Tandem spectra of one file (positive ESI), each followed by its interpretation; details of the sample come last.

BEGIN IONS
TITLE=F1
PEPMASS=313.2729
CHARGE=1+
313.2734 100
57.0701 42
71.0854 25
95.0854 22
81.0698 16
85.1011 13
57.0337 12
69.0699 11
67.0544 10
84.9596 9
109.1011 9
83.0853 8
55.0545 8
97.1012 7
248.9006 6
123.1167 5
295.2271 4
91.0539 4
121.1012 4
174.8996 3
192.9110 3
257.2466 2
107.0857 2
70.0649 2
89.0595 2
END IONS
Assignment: The ion is C19H37O3+. Confidence 1.00. RT = 361 s.
Fragment ions: 313.2734 C19H37O3+ (precursor); 257.2466 C16H33O2+ (C3H4O lost); 123.1167 C9H15+ (C10H22O3 lost); 121.1012 C9H13+ (C10H24O3 lost); 109.1011 C8H13+; 107.0857 C8H11+; 97.1012 C7H13+; 95.0854 C7H11+; 91.0539 C7H7+; 85.1011 C6H13+; 83.0853 C6H11+; 81.0698 C6H9+; 71.0854 C5H11+; 69.0699 C5H9+; 67.0544 C5H7+; 57.0701 C4H9+; 57.0337 C3H5O+; 55.0545 C4H7+

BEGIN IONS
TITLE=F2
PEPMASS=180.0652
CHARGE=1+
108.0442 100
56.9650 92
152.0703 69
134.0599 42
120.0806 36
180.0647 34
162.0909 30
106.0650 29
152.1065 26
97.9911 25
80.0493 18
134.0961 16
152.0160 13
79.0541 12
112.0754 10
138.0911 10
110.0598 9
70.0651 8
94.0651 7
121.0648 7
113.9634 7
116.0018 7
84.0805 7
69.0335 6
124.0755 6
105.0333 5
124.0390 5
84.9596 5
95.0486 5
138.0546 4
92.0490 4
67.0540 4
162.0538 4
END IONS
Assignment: The ion is C9H10NO3+. This ion alone may not settle the call. Confidence 0.94. RT = 361 s.
Fragment ions: 180.0647 C9H10NO3+ (precursor); 162.0538 C9H8NO2+ (H2O lost); 152.0703 C8H10NO2+ (CO lost); 138.0546 C7H8NO2+ (C2H2O lost); 134.0599 C8H8NO+ (CH2O2 lost); 124.0755 C7H10NO+ (C2O2 lost); 124.0390 C6H6NO2+ (C3H4O lost); 121.0648 C8H9O+ (CHNO2 lost); 110.0598 C6H8NO+ (C3H2O2 lost); 108.0442 C6H6NO+ (C3H4O2 lost); 106.0650 C7H8N+ (C2H2O3 lost); 105.0333 C7H5O+ (C2H5NO2 lost); 95.0486 C6H7O+ (C3H3NO2 lost); 94.0651 C6H8N+ (C3H2O3 lost); 92.0490 C6H6N+ (C3H4O3 lost); 80.0493 C5H6N+ (C4H4O3 lost); 79.0541 C6H7+ (C3H3NO3 lost); 69.0335 C4H5O+ (C5H5NO2 lost); 67.0540 C5H7+ (C4H3NO3 lost)

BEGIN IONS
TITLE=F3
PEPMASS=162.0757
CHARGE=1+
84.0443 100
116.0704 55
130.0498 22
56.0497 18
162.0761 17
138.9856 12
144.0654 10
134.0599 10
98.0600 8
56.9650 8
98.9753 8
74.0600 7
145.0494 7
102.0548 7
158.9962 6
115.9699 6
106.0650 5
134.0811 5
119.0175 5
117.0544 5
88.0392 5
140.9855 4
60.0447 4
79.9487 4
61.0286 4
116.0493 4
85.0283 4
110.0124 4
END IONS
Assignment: Formula C6H11NO4, ion [M+H]+. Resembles Glutamic acid gamma methyl ester (COC(=O)CCC(N)C(=O)O) but not peak for peak; possibly an isomer. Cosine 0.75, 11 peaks. RT = 363 s.
Fragment ions: 162.0761 C6H12NO4+ (precursor); 145.0494 C6H9O4+ (NH3 lost); 144.0654 C6H10NO3+ (H2O lost); 130.0498 C5H8NO3+ (CH4O lost); 117.0544 C5H9O3+ (CH3NO lost); 116.0704 C5H10NO2+ (CH2O2 lost); 102.0548 C4H8NO2+ (C2H4O2 lost); 98.0600 C5H8NO+ (CH2O2 + H2O lost); 85.0283 C4H5O2+ (C2H7NO2 lost); 84.0443 C4H6NO+ (C2H6O3 lost); 56.0497 C3H6N+ (C3H6O4 lost)

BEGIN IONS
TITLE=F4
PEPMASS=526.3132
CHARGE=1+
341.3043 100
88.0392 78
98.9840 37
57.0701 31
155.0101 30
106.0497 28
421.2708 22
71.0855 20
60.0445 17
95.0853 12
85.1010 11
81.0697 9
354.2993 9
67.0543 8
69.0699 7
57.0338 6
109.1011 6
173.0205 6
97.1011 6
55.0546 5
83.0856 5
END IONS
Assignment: Lipid LPS 18:0 (C24H48NO9P, [M+H]+); chains and positions are not fixed. Confidence 0.95. RT = 365 s.
Fragment ions: 421.2708 C21H42O6P+ (C3H7NO3 lost); 354.2993 C21H40NO3+ (C3H9O6P lost); 341.3043 C21H41O3+ (C3H8NO6P lost); 173.0205 C3H10O6P+; 155.0101 C3H8O5P+; 109.1011 C8H13+; 106.0497 C3H8NO3+; 98.9840 H4O4P+; 97.1011 C7H13+; 95.0853 C7H11+; 88.0392 C3H6NO2+; 85.1010 C6H13+; 83.0856 C6H11+; 81.0697 C6H9+; 71.0855 C5H11+; 69.0699 C5H9+; 67.0543 C5H7+; 60.0445 C2H6NO+; 57.0701 C4H9+; 57.0338 C3H5O+; 55.0546 C4H7+

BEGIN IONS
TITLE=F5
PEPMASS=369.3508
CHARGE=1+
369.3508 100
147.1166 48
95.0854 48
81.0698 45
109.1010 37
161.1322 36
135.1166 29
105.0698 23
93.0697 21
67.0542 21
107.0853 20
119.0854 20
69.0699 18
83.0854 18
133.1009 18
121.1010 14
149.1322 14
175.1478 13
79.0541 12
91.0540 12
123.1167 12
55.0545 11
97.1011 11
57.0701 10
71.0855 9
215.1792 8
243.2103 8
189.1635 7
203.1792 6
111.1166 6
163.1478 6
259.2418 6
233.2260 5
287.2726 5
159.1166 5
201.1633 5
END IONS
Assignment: The ion is C27H45+. Likely class: Steroids and steroid derivatives. Confidence 1.00. RT = 365 s.
Fragment ions: 369.3508 C27H45+ (precursor); 287.2726 C21H35+ (C6H10 lost); 259.2418 C19H31+ (C8H14 lost); 243.2103 C18H27+ (C9H18 lost); 233.2260 C17H29+ (C10H16 lost); 215.1792 C16H23+ (C11H22 lost); 203.1792 C15H23+ (C12H22 lost); 201.1633 C15H21+ (C12H24 lost); 189.1635 C14H21+ (C13H24 lost); 175.1478 C13H19+ (C14H26 lost); 163.1478 C12H19+; 161.1322 C12H17+; 159.1166 C12H15+; 149.1322 C11H17+; 147.1166 C11H15+; 135.1166 C10H15+; 133.1009 C10H13+; 123.1167 C9H15+; 121.1010 C9H13+; 119.0854 C9H11+; 111.1166 C8H15+; 109.1010 C8H13+; 107.0853 C8H11+; 105.0698 C8H9+; 97.1011 C7H13+; 95.0854 C7H11+; 93.0697 C7H9+; 91.0540 C7H7+; 83.0854 C6H11+; 81.0698 C6H9+; 79.0541 C6H7+; 71.0855 C5H11+; 69.0699 C5H9+; 67.0542 C5H7+; 57.0701 C4H9+; 55.0545 C4H7+

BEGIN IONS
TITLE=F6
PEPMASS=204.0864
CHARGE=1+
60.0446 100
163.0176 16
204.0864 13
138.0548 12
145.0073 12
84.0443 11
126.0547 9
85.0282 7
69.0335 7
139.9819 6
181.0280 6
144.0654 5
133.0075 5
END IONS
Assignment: The ion is C8H14NO5+. Confidence 0.94. RT = 369 s.
Fragment ions: 204.0864 C8H14NO5+ (precursor); 144.0654 C6H10NO3+ (C2H4O2 lost); 138.0548 C7H8NO2+ (CH6O3 lost); 126.0547 C6H8NO2+ (C2H6O3 lost); 85.0282 C4H5O2+ (C4H9NO3 lost); 84.0443 C4H6NO+ (C4H8O4 lost); 69.0335 C4H5O+ (C4H9NO4 lost); 60.0446 C2H6NO+ (C6H8O4 lost)
Ranked candidates: N-Acetyl-glucopyranosylamine, CC(=O)NC1OC(CO)C(O)C(O)C1O as [M+H-H2O]+: 0.18; N-acetylglucosamine, CC(=O)NC1C(O)OC(CO)C(O)C1O as [M+H-H2O]+: 0.06; CC(=O)NC1C(O)C2COC(O2)C1O as [M+H]+: 0.06; other: 0.70

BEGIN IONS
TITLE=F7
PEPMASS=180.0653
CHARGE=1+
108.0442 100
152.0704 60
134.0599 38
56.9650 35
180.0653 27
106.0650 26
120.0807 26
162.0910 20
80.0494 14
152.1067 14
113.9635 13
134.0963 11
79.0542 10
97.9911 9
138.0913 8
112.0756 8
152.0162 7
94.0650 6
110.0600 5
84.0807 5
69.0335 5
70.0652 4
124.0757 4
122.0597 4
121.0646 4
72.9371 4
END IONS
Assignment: The ion is C9H10NO3+. Confidence 1.00. RT = 374 s.
Fragment ions: 180.0653 C9H10NO3+ (precursor); 152.0704 C8H10NO2+ (CO lost); 134.0599 C8H8NO+ (CH2O2 lost); 124.0757 C7H10NO+ (C2O2 lost); 122.0597 C7H8NO+ (C2H2O2 lost); 121.0646 C8H9O+ (CHNO2 lost); 110.0600 C6H8NO+ (C3H2O2 lost); 108.0442 C6H6NO+ (C3H4O2 lost); 106.0650 C7H8N+ (C2H2O3 lost); 94.0650 C6H8N+ (C3H2O3 lost); 80.0494 C5H6N+ (C4H4O3 lost); 79.0542 C6H7+ (C3H3NO3 lost); 69.0335 C4H5O+ (C5H5NO2 lost)
Ranked candidates: alapyridaine, CC(C(=O)[O-])[n+]1cc(O)ccc1CO as [M+H-H2O]+: 0.04; 2-[2-formyl-5-(hydroxymethyl)pyrrol-1-yl]propanoic acid, CC(C(=O)O)n1c(C=O)ccc1CO as [M+H-H2O]+ (in silico): 0.04; CC1C(=O)OCc2ccc(C=O)n21 as [M+H]+: 0.03; other: 0.89

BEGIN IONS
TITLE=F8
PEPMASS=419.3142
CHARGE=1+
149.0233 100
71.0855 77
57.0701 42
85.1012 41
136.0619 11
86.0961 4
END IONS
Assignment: The ion is C26H43O4+. Confidence 1.00. RT = 374 s.
Fragment ions: 149.0233 C8H5O3+; 85.1012 C6H13+; 71.0855 C5H11+; 57.0701 C4H9+

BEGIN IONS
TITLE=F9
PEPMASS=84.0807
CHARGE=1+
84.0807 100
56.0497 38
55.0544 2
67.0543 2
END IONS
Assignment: The ion is C5H10N+. Confidence 1.00. RT = 375 s.
Fragment ions: 84.0807 C5H10N+ (precursor); 67.0543 C5H7+ (NH3 lost); 56.0497 C3H6N+ (C2H4 lost); 55.0544 C4H7+ (CH3N lost)
Ranked candidates: Prolinol, OCC1CCCN1 as [M+H-H2O]+: 0.21; piperidin-3-ol, OC1CCCNC1 as [M+H-H2O]+: 0.10; Tetrahydropyridine, C1=CNCCC1 as [M+H]+: 0.05; other: 0.64

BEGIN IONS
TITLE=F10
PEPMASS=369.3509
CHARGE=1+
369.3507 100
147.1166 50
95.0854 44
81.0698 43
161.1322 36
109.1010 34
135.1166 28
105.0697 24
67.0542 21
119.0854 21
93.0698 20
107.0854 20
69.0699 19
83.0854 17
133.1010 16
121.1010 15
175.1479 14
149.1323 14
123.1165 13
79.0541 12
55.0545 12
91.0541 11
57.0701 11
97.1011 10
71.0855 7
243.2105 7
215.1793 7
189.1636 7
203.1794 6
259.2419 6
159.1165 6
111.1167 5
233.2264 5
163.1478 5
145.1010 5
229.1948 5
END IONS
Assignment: The ion is C27H45+. Likely class: Steroids and steroid derivatives. Confidence 1.00. RT = 376 s.
Fragment ions: 369.3507 C27H45+ (precursor); 259.2419 C19H31+ (C8H14 lost); 243.2105 C18H27+ (C9H18 lost); 233.2264 C17H29+ (C10H16 lost); 229.1948 C17H25+ (C10H20 lost); 215.1793 C16H23+ (C11H22 lost); 203.1794 C15H23+ (C12H22 lost); 189.1636 C14H21+ (C13H24 lost); 175.1479 C13H19+ (C14H26 lost); 163.1478 C12H19+; 161.1322 C12H17+; 159.1165 C12H15+; 149.1323 C11H17+; 147.1166 C11H15+; 145.1010 C11H13+; 135.1166 C10H15+; 133.1010 C10H13+; 123.1165 C9H15+; 121.1010 C9H13+; 119.0854 C9H11+; 111.1167 C8H15+; 109.1010 C8H13+; 107.0854 C8H11+; 105.0697 C8H9+; 97.1011 C7H13+; 95.0854 C7H11+; 93.0698 C7H9+; 91.0541 C7H7+; 83.0854 C6H11+; 81.0698 C6H9+; 79.0541 C6H7+; 71.0855 C5H11+; 69.0699 C5H9+; 67.0542 C5H7+; 57.0701 C4H9+; 55.0545 C4H7+

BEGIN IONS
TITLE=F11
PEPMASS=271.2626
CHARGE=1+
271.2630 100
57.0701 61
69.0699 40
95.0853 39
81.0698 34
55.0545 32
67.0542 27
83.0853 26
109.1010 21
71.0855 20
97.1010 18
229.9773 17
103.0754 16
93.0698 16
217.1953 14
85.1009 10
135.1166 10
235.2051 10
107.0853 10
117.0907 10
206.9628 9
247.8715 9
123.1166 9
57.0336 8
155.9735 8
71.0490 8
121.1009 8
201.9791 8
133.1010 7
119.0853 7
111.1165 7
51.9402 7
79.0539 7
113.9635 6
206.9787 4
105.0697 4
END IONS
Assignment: Likely formula C17H34O2 ([M+H]+, ion C17H35O2+). Likely class: Fatty Acyls. Confidence 0.97. RT = 377 s.
Fragment ions: 271.2630 C17H35O2+ (precursor); 135.1166 C10H15+ (C7H20O2 lost); 123.1166 C9H15+ (C8H20O2 lost); 121.1009 C9H13+ (C8H22O2 lost); 117.0907 C6H13O2+ (C11H22 lost); 111.1165 C8H15+ (C9H20O2 lost); 109.1010 C8H13+ (C9H22O2 lost); 107.0853 C8H11+ (C9H24O2 lost); 103.0754 C5H11O2+ (C12H24 lost); 97.1010 C7H13+ (C10H22O2 lost); 95.0853 C7H11+ (C10H24O2 lost); 93.0698 C7H9+ (C10H26O2 lost); 85.1009 C6H13+ (C11H22O2 lost); 83.0853 C6H11+ (C11H24O2 lost); 81.0698 C6H9+ (C11H26O2 lost); 79.0539 C6H7+ (C11H28O2 lost); 71.0855 C5H11+; 71.0490 C4H7O+; 69.0699 C5H9+; 67.0542 C5H7+; 57.0701 C4H9+; 57.0336 C3H5O+; 55.0545 C4H7+

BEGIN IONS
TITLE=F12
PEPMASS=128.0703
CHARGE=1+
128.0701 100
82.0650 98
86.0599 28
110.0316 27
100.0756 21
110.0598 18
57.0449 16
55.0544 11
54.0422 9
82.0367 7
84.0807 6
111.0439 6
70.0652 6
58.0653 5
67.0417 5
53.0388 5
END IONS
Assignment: The ion is C6H10NO2+. Confidence 1.00. RT = 384 s.
Fragment ions: 128.0701 C6H10NO2+ (precursor); 111.0439 C6H7O2+ (NH3 lost); 110.0598 C6H8NO+ (H2O lost); 100.0756 C5H10NO+ (CO lost); 86.0599 C4H8NO+ (C2H2O lost); 84.0807 C5H10N+ (CO2 lost); 82.0650 C5H8N+ (CH2O2 lost); 70.0652 C4H8N+ (C2H2O2 lost); 58.0653 C3H8N+ (C3H2O2 lost); 55.0544 C4H7+ (C2H3NO2 lost); 53.0388 C4H5+ (C2H5NO2 lost)

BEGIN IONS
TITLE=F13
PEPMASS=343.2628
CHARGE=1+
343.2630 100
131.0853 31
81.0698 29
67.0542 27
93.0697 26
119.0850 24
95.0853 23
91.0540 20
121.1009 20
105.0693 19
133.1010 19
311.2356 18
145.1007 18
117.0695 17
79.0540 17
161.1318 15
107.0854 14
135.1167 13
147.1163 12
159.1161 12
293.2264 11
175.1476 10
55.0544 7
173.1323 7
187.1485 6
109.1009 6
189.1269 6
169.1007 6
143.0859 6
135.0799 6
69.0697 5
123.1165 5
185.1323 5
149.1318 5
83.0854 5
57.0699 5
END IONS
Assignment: The ion is C23H35O2+. Confidence 1.00. RT = 385 s.
Fragment ions: 343.2630 C23H35O2+ (precursor); 311.2356 C22H31O+ (CH4O lost); 293.2264 C22H29+ (CH6O2 lost); 189.1269 C13H17O+ (C10H18O lost); 187.1485 C14H19+ (C9H16O2 lost); 185.1323 C14H17+ (C9H18O2 lost); 175.1476 C13H19+ (C10H16O2 lost); 173.1323 C13H17+ (C10H18O2 lost); 169.1007 C13H13+ (C10H22O2 lost); 161.1318 C12H17+ (C11H18O2 lost); 159.1161 C12H15+ (C11H20O2 lost); 149.1318 C11H17+ (C12H18O2 lost); 147.1163 C11H15+ (C12H20O2 lost); 145.1007 C11H13+ (C12H22O2 lost); 143.0859 C11H11+; 135.1167 C10H15+; 135.0799 C9H11O+; 133.1010 C10H13+; 131.0853 C10H11+; 123.1165 C9H15+; 121.1009 C9H13+; 119.0850 C9H11+; 117.0695 C9H9+; 109.1009 C8H13+; 107.0854 C8H11+; 105.0693 C8H9+; 95.0853 C7H11+; 93.0697 C7H9+; 91.0540 C7H7+; 83.0854 C6H11+; 81.0698 C6H9+; 79.0540 C6H7+; 69.0697 C5H9+; 67.0542 C5H7+; 57.0699 C4H9+; 55.0544 C4H7+

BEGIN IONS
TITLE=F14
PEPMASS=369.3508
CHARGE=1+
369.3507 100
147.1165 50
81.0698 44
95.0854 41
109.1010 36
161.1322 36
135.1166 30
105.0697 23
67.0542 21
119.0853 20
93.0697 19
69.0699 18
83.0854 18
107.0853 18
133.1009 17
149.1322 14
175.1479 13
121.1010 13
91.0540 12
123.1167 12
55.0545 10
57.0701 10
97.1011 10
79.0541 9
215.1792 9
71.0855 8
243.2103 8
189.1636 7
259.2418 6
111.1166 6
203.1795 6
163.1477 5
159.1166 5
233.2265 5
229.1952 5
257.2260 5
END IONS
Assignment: The ion is C27H45+. Likely class: Steroids and steroid derivatives. Confidence 1.00. RT = 387 s.
Fragment ions: 369.3507 C27H45+ (precursor); 259.2418 C19H31+ (C8H14 lost); 257.2260 C19H29+ (C8H16 lost); 243.2103 C18H27+ (C9H18 lost); 233.2265 C17H29+ (C10H16 lost); 229.1952 C17H25+ (C10H20 lost); 215.1792 C16H23+ (C11H22 lost); 203.1795 C15H23+ (C12H22 lost); 189.1636 C14H21+ (C13H24 lost); 175.1479 C13H19+ (C14H26 lost); 163.1477 C12H19+; 161.1322 C12H17+; 159.1166 C12H15+; 149.1322 C11H17+; 147.1165 C11H15+; 135.1166 C10H15+; 133.1009 C10H13+; 123.1167 C9H15+; 121.1010 C9H13+; 119.0853 C9H11+; 111.1166 C8H15+; 109.1010 C8H13+; 107.0853 C8H11+; 105.0697 C8H9+; 97.1011 C7H13+; 95.0854 C7H11+; 93.0697 C7H9+; 91.0540 C7H7+; 83.0854 C6H11+; 81.0698 C6H9+; 79.0541 C6H7+; 71.0855 C5H11+; 69.0699 C5H9+; 67.0542 C5H7+; 57.0701 C4H9+; 55.0545 C4H7+

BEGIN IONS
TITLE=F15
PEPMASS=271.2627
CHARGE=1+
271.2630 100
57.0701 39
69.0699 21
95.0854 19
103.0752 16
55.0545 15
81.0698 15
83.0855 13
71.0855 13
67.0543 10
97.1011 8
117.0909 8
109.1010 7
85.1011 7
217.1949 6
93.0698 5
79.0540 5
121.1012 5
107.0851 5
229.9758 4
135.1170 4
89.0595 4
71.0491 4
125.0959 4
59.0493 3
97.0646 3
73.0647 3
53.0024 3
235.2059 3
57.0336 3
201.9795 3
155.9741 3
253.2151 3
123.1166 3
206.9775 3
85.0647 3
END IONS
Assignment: Likely formula C17H34O2 ([M+H]+, ion C17H35O2+). Confidence 0.98. RT = 388 s.
Fragment ions: 271.2630 C17H35O2+ (precursor); 135.1170 C10H15+ (C7H20O2 lost); 125.0959 C8H13O+ (C9H22O lost); 123.1166 C9H15+ (C8H20O2 lost); 121.1012 C9H13+ (C8H22O2 lost); 117.0909 C6H13O2+ (C11H22 lost); 109.1010 C8H13+ (C9H22O2 lost); 107.0851 C8H11+ (C9H24O2 lost); 103.0752 C5H11O2+ (C12H24 lost); 97.1011 C7H13+ (C10H22O2 lost); 97.0646 C6H9O+ (C11H26O lost); 95.0854 C7H11+ (C10H24O2 lost); 93.0698 C7H9+ (C10H26O2 lost); 85.1011 C6H13+ (C11H22O2 lost); 85.0647 C5H9O+ (C12H26O lost); 83.0855 C6H11+ (C11H24O2 lost); 81.0698 C6H9+ (C11H26O2 lost); 79.0540 C6H7+ (C11H28O2 lost); 73.0647 C4H9O+ (C13H26O lost); 71.0855 C5H11+; 71.0491 C4H7O+; 69.0699 C5H9+; 67.0543 C5H7+; 59.0493 C3H7O+; 57.0701 C4H9+; 57.0336 C3H5O+; 55.0545 C4H7+

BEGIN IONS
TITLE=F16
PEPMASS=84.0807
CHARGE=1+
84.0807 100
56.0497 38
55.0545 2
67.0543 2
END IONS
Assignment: The ion is C5H10N+. Confidence 1.00. RT = 388 s.
Fragment ions: 84.0807 C5H10N+ (precursor); 67.0543 C5H7+ (NH3 lost); 56.0497 C3H6N+ (C2H4 lost); 55.0545 C4H7+ (CH3N lost)

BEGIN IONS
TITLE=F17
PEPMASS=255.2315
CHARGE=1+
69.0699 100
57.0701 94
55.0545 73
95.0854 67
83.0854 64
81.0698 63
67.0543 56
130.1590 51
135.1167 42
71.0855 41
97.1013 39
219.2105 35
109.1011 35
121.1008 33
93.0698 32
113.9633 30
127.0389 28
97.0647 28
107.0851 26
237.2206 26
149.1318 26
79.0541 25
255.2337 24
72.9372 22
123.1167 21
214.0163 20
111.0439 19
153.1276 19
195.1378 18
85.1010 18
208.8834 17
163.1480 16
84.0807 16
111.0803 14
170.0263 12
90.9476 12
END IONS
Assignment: C16H30O2, seen as [M+H]+: FA 16:1. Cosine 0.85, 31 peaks. RT = 389 s.
Fragment ions: 255.2337 C16H31O2+ (precursor); 237.2206 C16H29O+ (H2O lost); 153.1276 C10H17O+ (C6H14O lost); 135.1167 C10H15+ (C6H16O2 lost); 123.1167 C9H15+ (C7H16O2 lost); 121.1008 C9H13+ (C7H18O2 lost); 111.0803 C7H11O+ (C9H20O lost); 109.1011 C8H13+ (C8H18O2 lost); 107.0851 C8H11+ (C8H20O2 lost); 97.1013 C7H13+ (C9H18O2 lost); 97.0647 C6H9O+ (C10H22O lost); 95.0854 C7H11+ (C9H20O2 lost); 93.0698 C7H9+ (C9H22O2 lost); 85.1010 C6H13+ (C10H18O2 lost); 83.0854 C6H11+ (C10H20O2 lost); 81.0698 C6H9+ (C10H22O2 lost); 79.0541 C6H7+ (C10H24O2 lost); 71.0855 C5H11+ (C11H20O2 lost); 69.0699 C5H9+ (C11H22O2 lost); 67.0543 C5H7+ (C11H24O2 lost); 57.0701 C4H9+ (C12H22O2 lost); 55.0545 C4H7+

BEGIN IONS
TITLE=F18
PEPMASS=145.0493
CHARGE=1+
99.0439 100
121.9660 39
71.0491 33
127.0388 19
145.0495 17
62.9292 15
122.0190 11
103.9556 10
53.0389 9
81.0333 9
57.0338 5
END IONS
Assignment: The ion is C6H9O4+. Possibly formed in the source. Confidence 0.99. RT = 390 s.
Fragment ions: 145.0495 C6H9O4+ (precursor); 127.0388 C6H7O3+ (H2O lost); 99.0439 C5H7O2+ (CH2O2 lost); 81.0333 C5H5O+ (CH2O2 + H2O lost); 71.0491 C4H7O+ (C2H2O3 lost); 57.0338 C3H5O+ (C3H4O3 lost); 53.0389 C4H5+ (C2H4O4 lost)

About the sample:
Sample origin: Mus musculus
Instrument: Q Exactive
Preparation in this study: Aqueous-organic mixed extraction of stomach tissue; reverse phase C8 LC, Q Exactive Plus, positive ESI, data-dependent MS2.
Sample: time: 12 days; stomach position: left; health: Chagas disease (infected); method: C8 reverse phase, positive ESI, Q Exactive Plus, ddMS2; material: stomach tissue
Data set: Mice GIMap Stomach Positive
